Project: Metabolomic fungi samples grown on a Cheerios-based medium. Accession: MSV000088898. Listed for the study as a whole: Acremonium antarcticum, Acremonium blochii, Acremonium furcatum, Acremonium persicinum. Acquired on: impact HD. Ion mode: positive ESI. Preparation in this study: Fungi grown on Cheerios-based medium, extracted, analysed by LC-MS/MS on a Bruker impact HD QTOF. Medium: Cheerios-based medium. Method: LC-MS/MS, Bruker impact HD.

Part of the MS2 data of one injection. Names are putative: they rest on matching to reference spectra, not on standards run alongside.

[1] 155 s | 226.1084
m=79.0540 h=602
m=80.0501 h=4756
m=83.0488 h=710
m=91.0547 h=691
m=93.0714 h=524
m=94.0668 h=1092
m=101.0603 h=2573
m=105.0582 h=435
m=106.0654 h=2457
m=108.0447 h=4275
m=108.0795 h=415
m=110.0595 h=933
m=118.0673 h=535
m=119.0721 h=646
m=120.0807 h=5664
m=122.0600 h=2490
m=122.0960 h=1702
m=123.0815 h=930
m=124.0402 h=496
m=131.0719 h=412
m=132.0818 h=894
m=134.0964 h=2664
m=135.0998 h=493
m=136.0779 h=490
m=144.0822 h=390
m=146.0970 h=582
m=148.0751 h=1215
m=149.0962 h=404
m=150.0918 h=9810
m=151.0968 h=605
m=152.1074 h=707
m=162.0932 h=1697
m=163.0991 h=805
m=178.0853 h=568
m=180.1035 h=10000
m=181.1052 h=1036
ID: Ion C11H16NO4+, likely [M+H]+ of C11H15NO4; structure open. (p = 0.99).
Peaks: 79.0540: C6H7+ (loss of C5H9NO4); 80.0501: C5H6N+ (loss of C6H10O4); 83.0488: C5H7O+ (loss of C6H9NO3); 91.0547: C7H7+ (loss of C4H9NO4); 101.0603: C5H9O2+ (loss of C6H7NO2); 106.0654: C7H8N+ (loss of C4H8O4); 108.0447: C6H6NO+ (loss of C5H10O3); 110.0595: C6H8NO+ (loss of C5H8O3); 120.0807: C8H10N+ (loss of C3H6O4); 122.0600: C7H8NO+ (loss of C4H8O3); 122.0960: C8H12N+ (loss of C3H4O4); 124.0402: C6H6NO2+ (loss of C5H10O2); 132.0818: C9H10N+ (loss of C2H6O4); 134.0964: C9H12N+ (loss of C2H4O4); 146.0970: C10H12N+ (loss of CH4O4); 149.0962: C10H13O+ (loss of CH3NO3); 150.0918: C9H12NO+ (loss of C2H4O3); 152.1074: C9H14NO+ (loss of C2H2O3); 180.1035: C10H14NO2+ (loss of CH2O2)

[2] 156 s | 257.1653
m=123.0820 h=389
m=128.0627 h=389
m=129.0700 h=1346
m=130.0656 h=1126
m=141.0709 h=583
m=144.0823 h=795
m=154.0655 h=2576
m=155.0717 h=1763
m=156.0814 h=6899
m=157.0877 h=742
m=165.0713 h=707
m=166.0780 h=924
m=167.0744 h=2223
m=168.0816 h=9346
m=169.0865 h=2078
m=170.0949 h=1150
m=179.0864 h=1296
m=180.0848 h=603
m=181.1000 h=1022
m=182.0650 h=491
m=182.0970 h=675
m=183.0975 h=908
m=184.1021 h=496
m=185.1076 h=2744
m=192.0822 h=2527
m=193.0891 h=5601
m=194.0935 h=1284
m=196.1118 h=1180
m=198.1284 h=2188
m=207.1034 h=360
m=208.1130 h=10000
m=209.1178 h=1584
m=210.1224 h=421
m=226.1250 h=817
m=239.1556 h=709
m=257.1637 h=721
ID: Ion C16H21N2O+, likely [M+H]+ of C16H20N2O; structure open. (p = 0.99).
Structure candidates for C16H20N2O [M+H]+, most likely first: Chanoclavine-I, CNC1Cc2c[nH]c3cccc(c23)C1C=C(C)CO: 20%; something else: 80%
Peaks: 129.0700: C10H9+ (loss of C6H12N2O); 130.0656: C9H8N+ (loss of C7H13NO); 141.0709: C11H9+ (loss of C5H12N2O); 154.0655: C11H8N+ (loss of C5H13NO); 156.0814: C11H10N+ (loss of C5H11NO); 165.0713: C13H9+ (loss of C3H12N2O); 167.0744: C12H9N+•; 168.0816: C12H10N+ (loss of C4H11NO); 179.0864: C14H11+ (loss of C2H10N2O); 182.0970: C13H12N+ (loss of C3H9NO); 185.1076: C12H13N2+ (loss of C4H8O); 193.0891: C14H11N+•; 196.1118: C14H14N+ (loss of C2H7NO); 198.1284: C14H16N+ (loss of C2H5NO); 208.1130: C15H14N+ (loss of CH7NO); 239.1556: C16H19N2+ (loss of H2O); 257.1637: C16H21N2O+ (precursor)

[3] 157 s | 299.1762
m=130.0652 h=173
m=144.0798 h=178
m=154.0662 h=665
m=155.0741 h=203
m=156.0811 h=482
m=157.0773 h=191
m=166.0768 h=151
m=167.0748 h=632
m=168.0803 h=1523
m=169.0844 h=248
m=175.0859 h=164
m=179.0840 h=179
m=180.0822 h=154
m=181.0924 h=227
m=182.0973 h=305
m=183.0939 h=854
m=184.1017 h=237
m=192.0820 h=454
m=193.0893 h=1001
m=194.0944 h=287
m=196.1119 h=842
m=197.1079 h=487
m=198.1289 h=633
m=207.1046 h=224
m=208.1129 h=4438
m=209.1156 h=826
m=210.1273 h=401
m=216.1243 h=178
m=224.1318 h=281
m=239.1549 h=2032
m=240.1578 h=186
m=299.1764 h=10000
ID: Roquefortine A, C18H22N2O2, [M+H]+, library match (level 2). SMILES CC(=O)OC1C(C)CN(C)C2Cc3c[nH]c4cccc(c34)C12.
Peaks: 130.0652: C9H8N+ indolylmethyl (quinolinium); 154.0662: C11H8N+ (loss of C7H15NO2); 156.0811: C11H10N+ (loss of C7H13NO2); 180.0822: C13H10N+ (loss of C5H13NO2); 182.0973: C13H12N+ (loss of C5H11NO2); 193.0893: C14H11N+•; 196.1119: C14H14N+ (loss of C4H9NO2); 197.1079: C13H13N2+ (loss of C5H10O2); 198.1289: C14H16N+ (loss of C4H7NO2); 208.1129: C15H14N+ (loss of C3H9NO2); 239.1549: C16H19N2+ from *C1C(C)CN(C)C2Cc3c[nH]c4cccc(c34)C12; 299.1764: C18H23N2O2+ (precursor)

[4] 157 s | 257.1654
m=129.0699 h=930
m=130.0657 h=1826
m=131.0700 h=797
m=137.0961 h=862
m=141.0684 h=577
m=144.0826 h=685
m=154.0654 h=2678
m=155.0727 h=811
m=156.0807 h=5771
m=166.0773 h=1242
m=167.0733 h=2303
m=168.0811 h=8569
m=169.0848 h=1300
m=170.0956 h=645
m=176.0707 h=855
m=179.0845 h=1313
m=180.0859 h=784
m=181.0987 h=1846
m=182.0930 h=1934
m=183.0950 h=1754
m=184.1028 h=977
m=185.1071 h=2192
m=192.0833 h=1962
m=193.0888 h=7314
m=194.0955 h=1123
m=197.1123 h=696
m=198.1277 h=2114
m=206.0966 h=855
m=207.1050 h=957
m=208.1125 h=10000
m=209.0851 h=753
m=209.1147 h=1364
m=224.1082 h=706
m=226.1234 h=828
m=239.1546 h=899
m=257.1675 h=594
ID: Ion C16H21N2O+, likely [M+H]+ of C16H20N2O; structure open. (p = 0.98).
Structure candidates for C16H20N2O [M+H]+, most likely first: Chanoclavine-I, CNC1Cc2c[nH]c3cccc(c23)C1C=C(C)CO: 19%; something else: 81%
Peaks: 129.0699: C10H9+ (loss of C6H12N2O); 130.0657: C9H8N+ (loss of C7H13NO); 137.0961: C9H13O+ (loss of C7H8N2); 154.0654: C11H8N+ (loss of C5H13NO); 156.0807: C11H10N+ (loss of C5H11NO); 166.0773: C13H10+•; 167.0733: C12H9N+•; 168.0811: C12H10N+ (loss of C4H11NO); 185.1071: C12H13N2+ (loss of C4H8O); 193.0888: C14H11N+•; 198.1277: C14H16N+ (loss of C2H5NO); 208.1125: C15H14N+ (loss of CH7NO); 226.1234: C15H16NO+ (loss of CH5N); 239.1546: C16H19N2+ (loss of H2O); 257.1675: C16H21N2O+ (precursor)

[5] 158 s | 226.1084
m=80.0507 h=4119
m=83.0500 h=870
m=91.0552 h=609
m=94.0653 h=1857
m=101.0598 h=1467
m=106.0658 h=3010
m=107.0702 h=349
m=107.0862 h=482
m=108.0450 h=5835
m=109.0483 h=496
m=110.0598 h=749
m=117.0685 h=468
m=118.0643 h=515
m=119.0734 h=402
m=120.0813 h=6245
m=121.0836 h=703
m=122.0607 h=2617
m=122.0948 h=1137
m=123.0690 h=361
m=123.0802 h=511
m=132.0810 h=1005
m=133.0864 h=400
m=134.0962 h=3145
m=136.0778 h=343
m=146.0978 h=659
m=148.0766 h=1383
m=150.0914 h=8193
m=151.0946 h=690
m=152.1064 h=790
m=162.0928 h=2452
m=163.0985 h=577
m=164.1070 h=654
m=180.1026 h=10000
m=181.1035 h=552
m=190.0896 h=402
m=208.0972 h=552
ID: Ion C11H16NO4+, likely [M+H]+ of C11H15NO4; structure open. (p = 0.99).
Peaks: 80.0507: C5H6N+ (loss of C6H10O4); 83.0500: C5H7O+ (loss of C6H9NO3); 91.0552: C7H7+ (loss of C4H9NO4); 94.0653: C6H8N+ (loss of C5H8O4); 101.0598: C5H9O2+ (loss of C6H7NO2); 106.0658: C7H8N+ (loss of C4H8O4); 107.0862: C8H11+ (loss of C3H5NO4); 108.0450: C6H6NO+ (loss of C5H10O3); 110.0598: C6H8NO+ (loss of C5H8O3); 120.0813: C8H10N+ (loss of C3H6O4); 122.0607: C7H8NO+ (loss of C4H8O3); 132.0810: C9H10N+ (loss of C2H6O4); 134.0962: C9H12N+ (loss of C2H4O4); 146.0978: C10H12N+ (loss of CH4O4); 148.0766: C9H10NO+ (loss of C2H6O3); 150.0914: C9H12NO+ (loss of C2H4O3); 162.0928: C10H12NO+ (loss of CH2O2 + H2O); 164.1070: C10H14NO+ (loss of CH2O3); 180.1026: C10H14NO2+ (loss of CH2O2); 208.0972: C11H14NO3+ (loss of H2O)

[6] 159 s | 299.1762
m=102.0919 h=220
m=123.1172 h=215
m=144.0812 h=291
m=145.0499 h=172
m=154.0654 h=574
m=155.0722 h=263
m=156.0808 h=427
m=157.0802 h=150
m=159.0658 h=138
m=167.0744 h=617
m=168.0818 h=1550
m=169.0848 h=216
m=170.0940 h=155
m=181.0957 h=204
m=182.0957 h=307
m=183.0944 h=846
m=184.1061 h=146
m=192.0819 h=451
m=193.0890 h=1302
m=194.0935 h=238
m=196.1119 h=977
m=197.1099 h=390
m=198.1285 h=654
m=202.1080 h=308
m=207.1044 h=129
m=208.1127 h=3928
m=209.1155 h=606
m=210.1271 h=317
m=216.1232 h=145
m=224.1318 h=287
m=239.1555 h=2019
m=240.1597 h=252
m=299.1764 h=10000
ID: Neutral formula C18H22N2O2 ([M+H]+); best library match Roquefortine A, SMILES CC(=O)OC1C(C)CN(C)C2Cc3c[nH]c4cccc(c34)C12. (Ergoline and derivatives).
Peaks: 144.0812: C10H10N+ (loss of C8H13NO2); 154.0654: C11H8N+ (loss of C7H15NO2); 156.0808: C11H10N+ (loss of C7H13NO2); 167.0744: C12H9N+•; 168.0818: C12H10N+ (loss of C6H13NO2); 193.0890: C14H11N+•; 196.1119: C14H14N+ (loss of C4H9NO2); 198.1285: C14H16N+ (loss of C4H7NO2); 208.1127: C15H14N+ (loss of C3H9NO2); 239.1555: C16H19N2+ from *C1C(C)CN(C)C2Cc3c[nH]c4cccc(c34)C12; 299.1764: C18H23N2O2+ (precursor)

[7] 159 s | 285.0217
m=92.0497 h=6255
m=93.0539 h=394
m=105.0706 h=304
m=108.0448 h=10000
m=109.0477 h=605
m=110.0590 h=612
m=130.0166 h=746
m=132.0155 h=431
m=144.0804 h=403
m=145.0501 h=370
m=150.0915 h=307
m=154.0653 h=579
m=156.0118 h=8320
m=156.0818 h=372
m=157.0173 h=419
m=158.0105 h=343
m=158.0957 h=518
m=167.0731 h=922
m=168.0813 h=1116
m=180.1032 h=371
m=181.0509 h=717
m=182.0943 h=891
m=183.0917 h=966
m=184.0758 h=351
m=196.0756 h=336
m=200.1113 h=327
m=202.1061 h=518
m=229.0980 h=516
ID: Formula C10H9ClN4O2S, ion [M+H]+. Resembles Sulfachloropyridazine (Nc1ccc(S(=O)(=O)Nc2ccc(Cl)nn2)cc1) but not peak for peak; possibly an isomer. Class: Benzenoids / Benzene and substituted derivatives.
Peaks: 92.0497: C6H6N+ (loss of C4H4ClN3O2S); 108.0448: C6H6NO+ (loss of C4H4ClN3OS); 130.0166: C4H5ClN3+ (loss of C6H5NO2S); 156.0118: C6H6NO2S+ (loss of C4H4ClN3)

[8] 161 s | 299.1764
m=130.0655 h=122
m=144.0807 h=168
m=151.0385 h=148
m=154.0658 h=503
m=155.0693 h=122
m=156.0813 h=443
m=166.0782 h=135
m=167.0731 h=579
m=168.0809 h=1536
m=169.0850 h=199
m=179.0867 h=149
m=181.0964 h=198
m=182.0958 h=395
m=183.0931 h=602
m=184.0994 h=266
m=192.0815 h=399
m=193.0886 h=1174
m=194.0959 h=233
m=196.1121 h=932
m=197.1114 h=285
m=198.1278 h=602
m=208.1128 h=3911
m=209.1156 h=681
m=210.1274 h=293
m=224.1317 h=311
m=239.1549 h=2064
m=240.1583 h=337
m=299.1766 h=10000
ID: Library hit: Roquefortine A; C18H22N2O2; [M+H]+; CC(=O)OC1C(C)CN(C)C2Cc3c[nH]c4cccc(c34)C12.
Peaks: 130.0655: C9H8N+ indolylmethyl (quinolinium); 144.0807: C10H10N+ (loss of C8H13NO2); 154.0658: C11H8N+ (loss of C7H15NO2); 156.0813: C11H10N+ (loss of C7H13NO2); 167.0731: C12H9N+•; 168.0809: C12H10N+ (loss of C6H13NO2); 179.0867: C14H11+ (loss of C4H12N2O2); 183.0931: C12H11N2+ (loss of C6H12O2); 193.0886: C14H11N+•; 196.1121: C14H14N+ (loss of C4H9NO2); 198.1278: C14H16N+ (loss of C4H7NO2); 208.1128: C15H14N+ (loss of C3H9NO2); 239.1549: C16H19N2+ from *C1C(C)CN(C)C2Cc3c[nH]c4cccc(c34)C12; 299.1766: C18H23N2O2+ (precursor)

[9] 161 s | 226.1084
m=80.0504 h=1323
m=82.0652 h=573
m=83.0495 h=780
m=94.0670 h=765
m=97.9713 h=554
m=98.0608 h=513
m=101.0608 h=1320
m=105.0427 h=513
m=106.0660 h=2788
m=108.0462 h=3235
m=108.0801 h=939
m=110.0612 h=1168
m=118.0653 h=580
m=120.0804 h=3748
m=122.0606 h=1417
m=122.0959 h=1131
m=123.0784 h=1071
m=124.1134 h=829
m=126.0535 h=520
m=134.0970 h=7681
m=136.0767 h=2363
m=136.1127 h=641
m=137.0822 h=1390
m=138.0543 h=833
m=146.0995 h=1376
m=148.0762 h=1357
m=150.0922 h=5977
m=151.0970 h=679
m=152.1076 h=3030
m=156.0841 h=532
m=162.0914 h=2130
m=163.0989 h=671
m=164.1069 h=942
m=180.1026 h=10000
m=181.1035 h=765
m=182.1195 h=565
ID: Ion C11H16NO4+, likely [M+H]+ of C11H15NO4; structure open. (p = 0.95).
Peaks: 80.0504: C5H6N+ (loss of C6H10O4); 82.0652: C5H8N+ (loss of C6H8O4); 83.0495: C5H7O+ (loss of C6H9NO3); 98.0608: C5H8NO+ (loss of C6H8O3); 101.0608: C5H9O2+ (loss of C6H7NO2); 106.0660: C7H8N+ (loss of C4H8O4); 110.0612: C6H8NO+ (loss of C5H8O3); 118.0653: C8H8N+ (loss of C3H8O4); 120.0804: C8H10N+ (loss of C3H6O4); 122.0606: C7H8NO+ (loss of C4H8O3); 124.1134: C8H14N+ (loss of C3H2O4); 134.0970: C9H12N+ (loss of C2H4O4); 136.0767: C8H10NO+ (loss of C3H6O3); 136.1127: C9H14N+ (loss of C2H2O4); 137.0822: C5H13O4+ (loss of C6H3N); 148.0762: C9H10NO+ (loss of C2H6O3); 150.0922: C9H12NO+ (loss of C2H4O3); 152.1076: C9H14NO+ (loss of C2H2O3); 162.0914: C10H12NO+ (loss of CH2O2 + H2O); 164.1069: C10H14NO+ (loss of CH2O3); 180.1026: C10H14NO2+ (loss of CH2O2)

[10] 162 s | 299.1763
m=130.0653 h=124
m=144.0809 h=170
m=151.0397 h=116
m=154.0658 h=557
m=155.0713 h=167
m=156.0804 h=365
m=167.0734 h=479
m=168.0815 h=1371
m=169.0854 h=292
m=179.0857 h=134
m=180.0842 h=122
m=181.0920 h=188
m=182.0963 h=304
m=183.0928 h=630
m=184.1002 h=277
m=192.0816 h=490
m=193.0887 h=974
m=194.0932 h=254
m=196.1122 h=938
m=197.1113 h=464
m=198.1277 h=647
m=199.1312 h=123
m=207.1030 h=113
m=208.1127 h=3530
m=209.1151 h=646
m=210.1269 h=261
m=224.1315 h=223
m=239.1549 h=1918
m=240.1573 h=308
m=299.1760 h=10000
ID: [M+H]+, C18H22N2O2, CC1CN(C)C2Cc3c[nH]c4cccc(c34)C2C1OC(C)=O, Roquefortine A [level 2].
Peaks: 130.0653: C9H8N+ indolylmethyl (quinolinium); 144.0809: C10H10N+ (loss of C8H13NO2); 154.0658: C11H8N+ (loss of C7H15NO2); 156.0804: C11H10N+ (loss of C7H13NO2); 167.0734: C12H9N+•; 168.0815: C12H10N+ (loss of C6H13NO2); 179.0857: C14H11+ (loss of C4H12N2O2); 182.0963: C13H12N+ (loss of C5H11NO2); 183.0928: C12H11N2+ (loss of C6H12O2); 193.0887: C14H11N+•; 196.1122: C14H14N+ (loss of C4H9NO2); 198.1277: C14H16N+ (loss of C4H7NO2); 208.1127: C15H14N+ (loss of C3H9NO2); 239.1549: C16H19N2+ from *C1C(C)CN(C)C2Cc3c[nH]c4cccc(c34)C12; 299.1760: C18H23N2O2+ (precursor)

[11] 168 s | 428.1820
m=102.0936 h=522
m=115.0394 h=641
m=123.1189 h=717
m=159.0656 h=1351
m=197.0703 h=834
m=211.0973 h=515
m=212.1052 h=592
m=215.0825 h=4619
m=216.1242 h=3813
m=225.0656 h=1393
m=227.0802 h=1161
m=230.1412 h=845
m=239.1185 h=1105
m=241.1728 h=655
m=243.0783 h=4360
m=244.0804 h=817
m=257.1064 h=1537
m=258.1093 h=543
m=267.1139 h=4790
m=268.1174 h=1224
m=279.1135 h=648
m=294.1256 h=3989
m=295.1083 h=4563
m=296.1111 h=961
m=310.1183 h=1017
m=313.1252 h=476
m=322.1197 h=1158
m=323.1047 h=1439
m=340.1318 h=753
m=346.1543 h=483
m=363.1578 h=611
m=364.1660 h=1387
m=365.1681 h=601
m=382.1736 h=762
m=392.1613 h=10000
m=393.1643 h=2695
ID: Tentative composition C22H26N3O6+. (p = 0.69).
Peaks: 115.0394: C5H7O3+; 159.0656: C7H11O4+; 211.0973: C11H15O4+; 215.0825: C12H11N2O2+; 216.1242: C10H18NO4+; 225.0656: C13H9N2O2+; 227.0802: C10H13NO5+•; 239.1185: C15H15N2O+ (loss of C7H11NO5); 243.0783: C13H11N2O3+ (loss of C9H15NO3); 257.1064: C15H15NO3+•; 267.1139: C16H15N2O2+ (loss of C6H11NO4); 279.1135: C17H15N2O2+ (loss of C5H11NO4); 294.1256: C17H16N3O2+ (loss of C5H10O4); 295.1083: C17H15N2O3+ (loss of C5H11NO3); 310.1183: C17H16N3O3+ (loss of C5H10O3); 322.1197: C18H16N3O3+ (loss of C4H10O3); 323.1047: C18H15N2O4+ (loss of C4H11NO2); 363.1578: C18H23N2O6+ (loss of C4H3N); 364.1660: C21H22N3O3+ (loss of CH2O2 + H2O); 392.1613: C22H22N3O4+ (loss of 2 H2O)

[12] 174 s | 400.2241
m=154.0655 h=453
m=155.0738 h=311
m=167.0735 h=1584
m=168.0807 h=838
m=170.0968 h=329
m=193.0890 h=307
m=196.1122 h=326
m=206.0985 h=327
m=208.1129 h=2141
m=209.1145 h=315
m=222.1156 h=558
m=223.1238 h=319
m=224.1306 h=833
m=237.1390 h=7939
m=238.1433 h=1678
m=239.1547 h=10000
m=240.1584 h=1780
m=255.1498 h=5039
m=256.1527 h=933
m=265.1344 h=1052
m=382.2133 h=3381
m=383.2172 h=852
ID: Ion C22H30N3O4+, likely [M+H]+ of C22H29N3O4; structure open. (p = 0.99).
Peaks: 154.0655: C11H8N+; 167.0735: C12H9N+•; 168.0807: C12H10N+; 208.1129: C15H14N+ (loss of C7H16N2O4); 237.1390: C16H17N2+ (loss of C6H13NO4); 239.1547: C16H19N2+ (loss of C6H11NO4); 255.1498: C16H19N2O+ (loss of C6H11NO3); 265.1344: C17H17N2O+ (loss of C5H13NO3); 382.2133: C22H28N3O3+ (loss of H2O)

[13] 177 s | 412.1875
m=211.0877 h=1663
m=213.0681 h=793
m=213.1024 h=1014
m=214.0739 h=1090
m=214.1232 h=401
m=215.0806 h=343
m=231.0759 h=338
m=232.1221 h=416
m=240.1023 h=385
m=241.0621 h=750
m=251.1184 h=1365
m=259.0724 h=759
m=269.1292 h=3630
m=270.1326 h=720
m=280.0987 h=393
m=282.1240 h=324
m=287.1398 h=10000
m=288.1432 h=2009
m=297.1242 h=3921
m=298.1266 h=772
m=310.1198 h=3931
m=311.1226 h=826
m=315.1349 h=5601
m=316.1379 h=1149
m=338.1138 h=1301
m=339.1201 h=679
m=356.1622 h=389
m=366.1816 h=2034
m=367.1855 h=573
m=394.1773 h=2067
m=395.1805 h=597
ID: Ion C22H26N3O5+, likely [M+H]+ of C22H25N3O5; structure open. (p = 0.98).
Structure candidates for C22H25N3O5 [M+H]+, most likely first: 12,13-dihydroxyfumitremorgin C, COc1ccc2c3c([nH]c2c1)C(C=C(C)C)N1C(=O)C2CCCN2C(=O)C1(O)C3O: 11%; something else: 89%
Peaks: 211.0877: C13H11N2O+; 213.1024: C13H13N2O+ (loss of C9H13NO4); 214.0739: C12H10N2O2+•; 214.1232: C14H16NO+ (loss of C8H10N2O4); 241.0621: C13H9N2O3+ (loss of C9H17NO2); 251.1184: C16H15N2O+ (loss of C6H11NO4); 259.0724: C13H11N2O4+ (loss of C9H15NO); 269.1292: C16H17N2O2+ (loss of C6H9NO3); 287.1398: C16H19N2O3+ (loss of C6H7NO2); 297.1242: C17H17N2O3+ (loss of C5H9NO2); 310.1198: C17H16N3O3+ (loss of C5H10O2); 315.1349: C17H19N2O4+ (loss of C5H7NO); 338.1138: C18H16N3O4+ (loss of C4H10O); 366.1816: C21H24N3O3+ (loss of CH2O2); 394.1773: C22H24N3O4+ (loss of H2O)

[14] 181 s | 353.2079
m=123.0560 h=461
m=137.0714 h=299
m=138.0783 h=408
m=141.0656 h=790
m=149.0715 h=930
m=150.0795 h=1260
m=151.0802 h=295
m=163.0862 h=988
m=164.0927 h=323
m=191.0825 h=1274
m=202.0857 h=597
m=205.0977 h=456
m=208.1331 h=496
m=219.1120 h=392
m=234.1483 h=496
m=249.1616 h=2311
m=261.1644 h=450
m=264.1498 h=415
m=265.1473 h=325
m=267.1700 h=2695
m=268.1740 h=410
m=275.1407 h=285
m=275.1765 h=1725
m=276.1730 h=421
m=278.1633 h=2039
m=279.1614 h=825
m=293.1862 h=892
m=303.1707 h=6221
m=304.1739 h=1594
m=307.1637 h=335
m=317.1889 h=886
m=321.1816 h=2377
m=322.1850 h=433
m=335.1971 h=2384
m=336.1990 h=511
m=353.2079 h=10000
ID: Tentative composition C18H29N2O5+. (p = 0.69).
Peaks: 123.0560: C6H7N2O+; 137.0714: C7H9N2O+; 141.0656: C6H9N2O2+; 149.0715: C8H9N2O+; 150.0795: C8H10N2O+•; 163.0862: C9H11N2O+ (loss of C9H18O4); 164.0927: C6H14NO4+ (loss of C12H15NO); 191.0825: C10H11N2O2+ (loss of C8H18O3); 205.0977: C11H13N2O2+ (loss of C7H16O3); 208.1331: C12H18NO2+ (loss of C6H11NO3); 249.1616: C14H21N2O2+ (loss of C4H8O3); 267.1700: C14H23N2O3+ (loss of C4H6O2); 275.1407: C15H19N2O3+ (loss of C3H10O2); 275.1765: C16H23N2O2+ (loss of C2H6O3); 278.1633: C15H22N2O3+•; 293.1862: C16H25N2O3+ (loss of C2H4O2); 303.1707: C17H23N2O3+ (loss of CH6O2); 321.1816: C17H25N2O4+ (loss of CH4O); 335.1971: C18H27N2O4+ (loss of H2O); 353.2079: C18H29N2O5+ (precursor)

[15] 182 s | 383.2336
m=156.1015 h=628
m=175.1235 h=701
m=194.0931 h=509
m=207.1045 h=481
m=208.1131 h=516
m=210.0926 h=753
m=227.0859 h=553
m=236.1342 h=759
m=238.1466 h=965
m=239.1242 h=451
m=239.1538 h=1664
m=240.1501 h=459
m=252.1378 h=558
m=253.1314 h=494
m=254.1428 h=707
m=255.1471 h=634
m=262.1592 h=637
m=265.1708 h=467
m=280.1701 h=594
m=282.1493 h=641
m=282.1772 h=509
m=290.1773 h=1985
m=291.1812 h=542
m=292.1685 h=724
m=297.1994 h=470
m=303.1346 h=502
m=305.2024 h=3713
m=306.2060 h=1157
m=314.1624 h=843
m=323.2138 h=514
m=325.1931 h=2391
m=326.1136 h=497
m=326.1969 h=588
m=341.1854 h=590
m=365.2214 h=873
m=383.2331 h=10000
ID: Ion C23H31N2O3+, likely [M+H]+ of C23H30N2O3; structure open. (p = 0.71).
Structure candidates for C23H30N2O3 [M+H]+, most likely first: CCC12CCCN3CCc4c(n(c5ccccc45)C(C(=O)OCC(C)O)C1)C32: 14%; something else: 86%
Peaks: 156.1015: C8H14NO2+; 175.1235: C11H15N2+; 207.1045: C15H13N+•; 208.1131: C15H14N+ (loss of C8H17NO3); 210.0926: C14H12NO+ (loss of C9H19NO2); 238.1466: C16H18N2+•; 254.1428: C16H18N2O+•; 262.1592: C19H20N+ (loss of C4H11NO3); 265.1708: C18H21N2+ (loss of C5H10O3); 280.1701: C19H22NO+ (loss of C4H9NO2); 282.1493: C18H20NO2+ (loss of C5H11NO); 290.1773: C17H24NO3+ (loss of C6H7N); 305.2024: C21H25N2+ (loss of C2H6O3); 314.1624: C18H22N2O3+•; 323.2138: C21H27N2O+ (loss of C2H4O2); 325.1931: C20H25N2O2+ (loss of C3H6O); 383.2331: C23H31N2O3+ (precursor)

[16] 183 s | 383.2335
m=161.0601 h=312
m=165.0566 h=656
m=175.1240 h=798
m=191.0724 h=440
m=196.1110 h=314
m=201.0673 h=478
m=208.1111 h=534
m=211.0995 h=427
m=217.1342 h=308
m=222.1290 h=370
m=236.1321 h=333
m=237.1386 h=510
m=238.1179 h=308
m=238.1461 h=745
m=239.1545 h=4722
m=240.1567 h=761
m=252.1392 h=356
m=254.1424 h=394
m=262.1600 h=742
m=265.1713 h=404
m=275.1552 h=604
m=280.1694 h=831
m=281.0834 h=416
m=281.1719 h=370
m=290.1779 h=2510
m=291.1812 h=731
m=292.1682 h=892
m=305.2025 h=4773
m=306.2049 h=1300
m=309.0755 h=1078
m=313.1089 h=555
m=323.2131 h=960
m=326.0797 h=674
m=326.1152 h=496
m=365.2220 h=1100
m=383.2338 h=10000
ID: Ion C23H31N2O3+, likely [M+H]+ of C23H30N2O3; structure open. (p = 0.96).
Structure candidates for C23H30N2O3 [M+H]+, most likely first: C=CC(C)(C)c1[nH]c2cccc3c2c1CC1N(C)CC(C)C(OC(C)=O)C31O (in silico): 10%; C=CC(C)(C)c1[nH]c2cccc3c2c1C(O)C1C3C(OC(C)=O)C(C)CN1C (in silico): 3%; something else: 87%
Peaks: 161.0601: C10H9O2+; 175.1240: C11H15N2+; 201.0673: C11H9N2O2+ (loss of C12H22O); 208.1111: C12H16O3+•; 217.1342: C13H17N2O+ (loss of C10H14O2); 222.1290: C16H16N+ (loss of C7H15NO3); 237.1386: C16H17N2+ (loss of C7H14O3); 238.1461: C16H18N2+•; 239.1545: C16H19N2+ (loss of C7H12O3); 252.1392: C17H18NO+ (loss of C6H13NO2); 262.1600: C19H20N+ (loss of C4H11NO3); 265.1713: C18H21N2+ (loss of C5H10O3); 280.1694: C19H22NO+ (loss of C4H9NO2); 290.1779: C20H22N2+•; 305.2025: C21H25N2+ (loss of C2H6O3); 323.2131: C21H27N2O+ (loss of C2H4O2); 365.2220: C23H29N2O2+ (loss of H2O); 383.2338: C23H31N2O3+ (precursor)

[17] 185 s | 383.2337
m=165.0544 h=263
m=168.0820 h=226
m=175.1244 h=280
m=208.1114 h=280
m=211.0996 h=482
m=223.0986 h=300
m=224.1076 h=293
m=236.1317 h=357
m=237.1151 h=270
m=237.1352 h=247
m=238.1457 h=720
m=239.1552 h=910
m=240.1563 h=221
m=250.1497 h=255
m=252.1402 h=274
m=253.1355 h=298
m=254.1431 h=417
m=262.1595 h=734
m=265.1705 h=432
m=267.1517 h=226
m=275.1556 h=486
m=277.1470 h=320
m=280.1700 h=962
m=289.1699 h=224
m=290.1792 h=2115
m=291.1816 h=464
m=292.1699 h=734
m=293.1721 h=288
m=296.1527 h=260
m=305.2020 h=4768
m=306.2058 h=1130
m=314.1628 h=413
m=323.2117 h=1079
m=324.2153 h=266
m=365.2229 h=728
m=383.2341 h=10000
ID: Ion C23H31N2O3+, likely [M+H]+ of C23H30N2O3; structure open. Class: Ergoline and derivatives. (p = 0.97).
Structure candidates for C23H30N2O3 [M+H]+, most likely first: C=CC(C)(C)c1[nH]c2cccc3c2c1CC1N(C)CC(C)C(OC(C)=O)C31O (in silico): 10%; C=CC(C)(C)c1[nH]c2cccc3c2c1C(O)C1C3C(OC(C)=O)C(C)CN1C (in silico): 3%; something else: 87%
Peaks: 165.0544: C9H9O3+; 168.0820: C12H10N+; 175.1244: C11H15N2+; 211.0996: C14H13NO+•; 224.1076: C15H14NO+ (loss of C8H17NO2); 238.1457: C13H20NO3+ (loss of C10H11N); 239.1552: C16H19N2+ (loss of C7H12O3); 252.1402: C17H18NO+ (loss of C6H13NO2); 253.1355: C16H17N2O+ (loss of C7H14O2); 262.1595: C19H20N+ (loss of C4H11NO3); 265.1705: C18H21N2+ (loss of C5H10O3); 280.1700: C19H22NO+ (loss of C4H9NO2); 289.1699: C20H21N2+ (loss of C3H10O3); 290.1792: C20H22N2+•; 292.1699: C20H22NO+ (loss of C3H9NO2); 305.2020: C21H25N2+ (loss of C2H6O3); 323.2117: C21H27N2O+ (loss of C2H4O2); 365.2229: C23H29N2O2+ (loss of H2O); 383.2341: C23H31N2O3+ (precursor)

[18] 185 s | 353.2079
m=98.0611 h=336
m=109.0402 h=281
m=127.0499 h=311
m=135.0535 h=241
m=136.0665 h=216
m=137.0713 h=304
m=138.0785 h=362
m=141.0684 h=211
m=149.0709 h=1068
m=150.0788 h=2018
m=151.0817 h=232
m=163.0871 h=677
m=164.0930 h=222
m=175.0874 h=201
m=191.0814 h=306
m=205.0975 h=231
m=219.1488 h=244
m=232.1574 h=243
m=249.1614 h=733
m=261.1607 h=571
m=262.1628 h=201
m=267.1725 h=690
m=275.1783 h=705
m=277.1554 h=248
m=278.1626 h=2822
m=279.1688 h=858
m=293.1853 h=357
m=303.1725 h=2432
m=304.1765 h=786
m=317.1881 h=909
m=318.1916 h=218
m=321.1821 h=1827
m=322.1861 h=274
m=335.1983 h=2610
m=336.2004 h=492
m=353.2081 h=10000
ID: Tentative composition C18H29N2O5+. (p = 0.69).
Peaks: 98.0611: C5H8NO+; 109.0402: C5H5N2O+; 127.0499: C5H7N2O2+; 137.0713: C7H9N2O+; 138.0785: C7H10N2O+•; 149.0709: C8H9N2O+; 150.0788: C8H10N2O+•; 163.0871: C9H11N2O+ (loss of C9H18O4); 175.0874: C10H11N2O+ (loss of C8H18O4); 191.0814: C10H11N2O2+ (loss of C8H18O3); 205.0975: C11H13N2O2+ (loss of C7H16O3); 249.1614: C14H21N2O2+ (loss of C4H8O3); 261.1607: C15H21N2O2+ (loss of C3H8O3); 267.1725: C14H23N2O3+ (loss of C4H6O2); 277.1554: C15H21N2O3+ (loss of C3H8O2); 278.1626: C15H22N2O3+•; 303.1725: C17H23N2O3+ (loss of CH6O2); 317.1881: C18H25N2O3+ (loss of 2 H2O); 321.1821: C17H25N2O4+ (loss of CH4O); 335.1983: C18H27N2O4+ (loss of H2O); 353.2081: C18H29N2O5+ (precursor)
